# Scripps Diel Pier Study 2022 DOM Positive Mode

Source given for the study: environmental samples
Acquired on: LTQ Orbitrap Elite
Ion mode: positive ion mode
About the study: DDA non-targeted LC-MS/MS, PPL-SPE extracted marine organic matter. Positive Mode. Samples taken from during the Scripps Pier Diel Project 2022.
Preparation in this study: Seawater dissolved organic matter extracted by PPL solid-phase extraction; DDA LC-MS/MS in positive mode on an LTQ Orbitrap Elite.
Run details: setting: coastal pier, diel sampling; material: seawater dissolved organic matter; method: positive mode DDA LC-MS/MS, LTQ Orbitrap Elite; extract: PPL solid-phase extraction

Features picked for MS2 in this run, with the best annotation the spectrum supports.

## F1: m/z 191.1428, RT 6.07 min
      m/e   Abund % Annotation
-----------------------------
 105.0692         1 C8H9+ (loss of C5H10O)
 107.0852         1 C8H11+ (loss of C5H8O)
 117.0694         1 C9H9+ (loss of C4H10O)
 119.0850         1 C9H11+ (loss of C4H8O)
 121.0643         1 C8H9O+ (loss of C5H10)
 121.1008         1 C9H13+ (loss of C4H6O)
 123.0797         1 C8H11O+ (loss of C5H8)
 131.0850         2 C10H11+ (loss of C3H8O)
 133.1008         4 C10H13+ (loss of C3H6O)
 135.0799         3 C9H11O+ (loss of C4H8)
 135.1164         2 C10H15+ (loss of C3H4O)
 145.0644         1
 145.1007         3 C11H13+ (loss of C2H6O)
 147.0801         1 C10H11O+ (loss of C3H8)
 147.1164         1 C11H15+ (loss of C2H4O)
 149.0594         1
 149.0956         6 C10H13O+ (loss of C3H6)
 151.1113         3 C10H15O+ (loss of C3H4)
 159.0796         1
 163.0750         3
 163.1112         9 C11H15O+ (loss of C2H4)
 173.0594         1
 173.0957         2
 173.1320         2 C13H17+ (loss of H2O)
 175.1111         2 C12H15O+ (loss of CH4)
 189.0691         1
 191.1422       100 C13H19O+ precursor
Interpretation: The ion is C13H19O+. Confidence 0.99.

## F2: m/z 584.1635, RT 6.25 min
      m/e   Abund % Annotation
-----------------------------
  90.0964         3
 105.0095        12 C2H2FN2O2+
 106.0251         3
 110.0958         3
 124.0751        10 C7H10NO+
 142.0858        58 C7H12NO2+
 142.1219         4 C8H16NO+
 145.1002         3
 196.1331        11
 210.1507         3
 214.1436         9
 250.1790         5
 268.1903         3
 277.1202         3
 304.8254         3
 310.6638         3
 349.9072         3
 366.2461         3
 367.7152         3
 420.2313         6
 444.1380        53
 462.1485       100
 494.1575         8 C23H21FN7O5+ (loss of CH2N2O3)
 507.7543         3
 512.1665         7 C23H23FN7O6+ (loss of CN2O2)
 530.1320        14 C24H17FN9O5+ (loss of 3 H2O)
 530.3536         5
 546.5453         3
 548.1408        49 C24H19FN9O6+ (loss of 2 H2O)
 548.3588         5
 566.1514        53 C24H21FN9O7+ (loss of H2O)
 566.3641        12
 584.1666        33 C24H23FN9O8+ precursor
Interpretation: Formula only (level 4): C24H22FN9O8, [M+H]+.

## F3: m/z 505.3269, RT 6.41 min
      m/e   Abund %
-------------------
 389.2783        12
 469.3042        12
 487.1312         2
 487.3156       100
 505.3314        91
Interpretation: No annotation.

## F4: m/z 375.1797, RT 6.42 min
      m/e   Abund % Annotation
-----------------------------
 101.0593         1 C5H9O2+
 119.0852         2  C9H11+
 145.1004         4 C11H13+
 147.0798        12 C10H11O+
 147.1152         1
 149.0594         1 C9H9O2+
 155.0338         4 C7H7O4+
 157.1001         1 C12H13+
 159.1165         2 C12H15+
 161.0961         2 C11H13O+
 163.1107         1 C11H15O+
 175.1116         2 C12H15O+
 177.0541         1 C10H9O3+
 183.1158         2 C14H15+
 185.1321         2 C14H17+
 187.1118         2 C13H15O+
 195.0645         2 C10H11O4+
 201.1269         2 C14H17O+
 205.1217         2 C13H17O2+
 219.1373         3 C14H19O2+
 229.1222         2 C15H17O2+
 247.1308         4
 259.1329         1
 269.1543         1
 297.1501         2
 299.1028         2
 311.1655         1
 315.1250         2
 315.1602         2
 329.1760         2
 331.1544         1
 339.1596         2
 343.1559         2
 357.1710         5
 357.2077         2
 375.1803       100 C21H27O6+ precursor
Interpretation: Likely formula C21H26O6 ([M+H]+, ion C21H27O6+). Confidence 0.93.

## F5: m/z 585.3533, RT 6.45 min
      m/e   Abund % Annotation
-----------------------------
  65.0383         5   C5H5+
  68.0771         1
  74.0026         1
  96.0799         2 C6H10N+
  98.0962         2 C6H12N+
 133.0636         3  C9H9O+
 150.0904         5 C9H12NO+
 150.1266         3 C10H16N+
 153.0230         1
 159.1165         1
 168.0652         1 C8H10NO3+
 168.1013         3 C9H14NO2+
 168.1372         1
 178.1221         7 C11H16NO+
 196.1328         7 C11H18NO2+
 250.1791         4 C15H24NO2+
 280.9825         1
 282.2206         1 C20H28N+
 300.2316         8 C20H30NO+
 318.2423        18 C20H32NO2+
 432.2938         3 C22H42NO7+
 449.3176         2
 450.2980        11 C29H40NO3+
 467.3251        10 C29H43N2O3+
 468.3087        10 C29H42NO4+
 485.3352        31 C29H45N2O4+
 509.3371         4
 535.3150        17 C32H43N2O5+ (loss of CH6O2)
 553.3250        22 C32H45N2O6+ (loss of CH4O)
 567.3404        12 C33H47N2O6+ (loss of H2O)
 585.3518       100 C33H49N2O7+ precursor
Interpretation: Tentative composition C33H49N2O7+. Confidence 0.55.

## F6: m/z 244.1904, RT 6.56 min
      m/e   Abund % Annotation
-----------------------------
 163.1476         8 C12H19+ (loss of CH7NO3)
 173.0949        11
 180.1743        17 C12H22N+ (loss of CH2O2 + H2O)
 201.0913        13
 216.1025        16
 220.0296        14
 226.1797       100 C13H24NO2+ (loss of H2O)
 226.2141        20
 229.1010        16
Interpretation: The ion is C13H26NO3+. This ion alone may not settle the call. Confidence 0.97.

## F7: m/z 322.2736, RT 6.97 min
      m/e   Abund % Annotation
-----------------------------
  69.0695        22   C5H9+
  84.0809         3
  98.0600         3
 101.0592        14 C5H9O2+
 107.0857         2
 116.0703         6 C5H10NO2+
 118.0857        29 C5H12NO2+
 130.0857        28 C6H12NO2+
 166.1584         5 C11H20N+
 184.1327        37 C10H18NO2+
 186.1484        42 C10H20NO2+
 187.1110         2
 198.1485        16 C11H20NO2+
 205.1220         3
 215.1064         2
 219.1373         2
 230.1190         2
 233.1162         2
 248.1310         2
 252.1951        51 C15H26NO2+ (loss of C5H10)
 254.2107       100 C15H28NO2+ (loss of C5H8)
 262.1110         2
 262.1449        11
 262.1793         2
 276.1673         3
 286.1819         3
 290.1020         3
 290.1395         7
 304.1594         5
 304.1910         9
 305.1732         3
 313.2218         3
 322.2729        96 C20H36NO2+ precursor
Interpretation: The ion is C20H36NO2+. Confidence 1.00.

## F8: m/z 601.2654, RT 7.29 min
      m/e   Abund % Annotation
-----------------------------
  66.0376         6
  96.9637         5
 102.9852         5
 118.1005         6
 142.1683         6
 180.0356         6
 182.1637         6 C10H20N3+
 241.1321        40 C15H17N2O+
 255.1490        10 C16H19N2O+
 273.1232        54 C15H17N2O3+
 276.9589         6
 282.1734         6
 300.9342         6
 301.1444         6 C19H17N4+
 315.1329        72 C17H19N2O4+
 317.1494        35 C17H21N2O4+
 336.1865         6
 336.2911         6
 359.1266         6 C23H19O4+
 361.1382        11 C18H21N2O6+
 417.1484         6
 421.2057         7 C20H29N4O6+
 515.2642       100 C30H35N4O4+ (loss of C3H2O3)
 557.2727        58 C32H37N4O5+ (loss of CO2)
Interpretation: Likely formula C33H36N4O7 ([M+H]+, ion C33H37N4O7+). Confidence 0.94.

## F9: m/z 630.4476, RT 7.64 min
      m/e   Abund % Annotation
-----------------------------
  68.0478         3
  70.0489         5
  98.0958         8 C6H12N+
 104.1065         6 C5H14NO+
 124.1117         3 C8H14N+
 132.1020         2
 150.1274         2 C10H16N+
 154.0865         1
 158.8371         1
 161.1315         1
 168.1377         7 C10H18NO+
 212.1653         2
 258.1846         5 C17H24NO+
 274.2174         1
 276.1953         7 C17H26NO2+
 286.1810         1
 291.2441         2
 304.1911         5
 309.2545         3
 497.3412         3
 515.3495         3 C35H47O3+
 560.4108         2
 576.4202         2
 594.3564         1
 594.4278        19
 612.3455         1
 612.4356        56 C36H58N3O5+ (loss of H2O)
 630.4477       100 C36H60N3O6+ precursor
Interpretation: The ion is C36H60N3O6+. Confidence 0.93.

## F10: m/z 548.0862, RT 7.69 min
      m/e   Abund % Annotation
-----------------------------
  60.8985         5
  96.0802         6 C6H10N+
  97.0882         2
  98.0960         2 C6H12N+
 110.0958         2 C7H12N+
 126.0911         1 C7H12NO+
 128.1064         3 C7H14NO+
 154.1221         1 C9H16NO+
 172.1330         4
 206.1543         2
 210.1043         2
 222.1488         2
 240.1142         3
 246.0805         6
 248.0778         4
 258.1246        27
 260.1215         7
 300.1942         2
 330.0578         1
 332.0494         2
 336.1716         2
 354.1374         2
 356.1320         2
 368.0306         5
 372.1480        16
 374.1451         9
 386.0412         6
 392.1125         2
 407.1171         2
 408.1240         4 C16H19FN7O3S+
 409.1137         5
 410.1208         6 C15H17FN7O6+
 494.0994         3 C17H17FN9O6S+ (loss of CH3K)
 512.1180         3
 530.0746        11 C18H18FKN9O5S+ (loss of H2O)
 548.0852       100 C18H20FKN9O6S+ precursor
Interpretation: C18H20FKN9O6S+ fits the precursor and fragments; [M+K]+ of C18H20FN9O6S. Structure not assigned.

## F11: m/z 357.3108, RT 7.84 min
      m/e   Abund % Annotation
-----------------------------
 240.2316       100 C15H30NO+
 339.1599         2
 339.1975         3
Interpretation: The ion is C20H41N2O3+. Confidence 1.00.
Chance of each structure for C20H41N2O3 [M]+: CCCCCCCCCCCC(=O)NCCC[N+](C)(C)CC(=O)OC: 0.11; something else: 0.89

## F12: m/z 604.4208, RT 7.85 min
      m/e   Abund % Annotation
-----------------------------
  81.0700         2
  93.0696         2
  95.0489         3
  95.0857         3
 104.1071         4 C5H14NO+
 105.0700         3
 107.0854         3
 119.0856         3
 121.0646         2
 121.1015         3
 128.0703        12 C6H10NO2+
 133.1011         3
 135.0805         2
 144.1016         2
 145.1009         3
 147.1175         3
 149.0961         2
 161.0964         2
 184.0735         5
 196.1332         3
 200.2378         3
 236.1494         2
 486.3257         3
 504.3318        13
 546.3083         4
 554.3834        11 C34H52NO5+ (loss of CH6O2)
 572.2284         3
 572.3929       100 C34H54NO6+ (loss of CH4O)
 586.3452         3
 604.4244        39 C35H58NO7+ precursor
Interpretation: The ion is C35H58NO7+. Confidence 0.97.
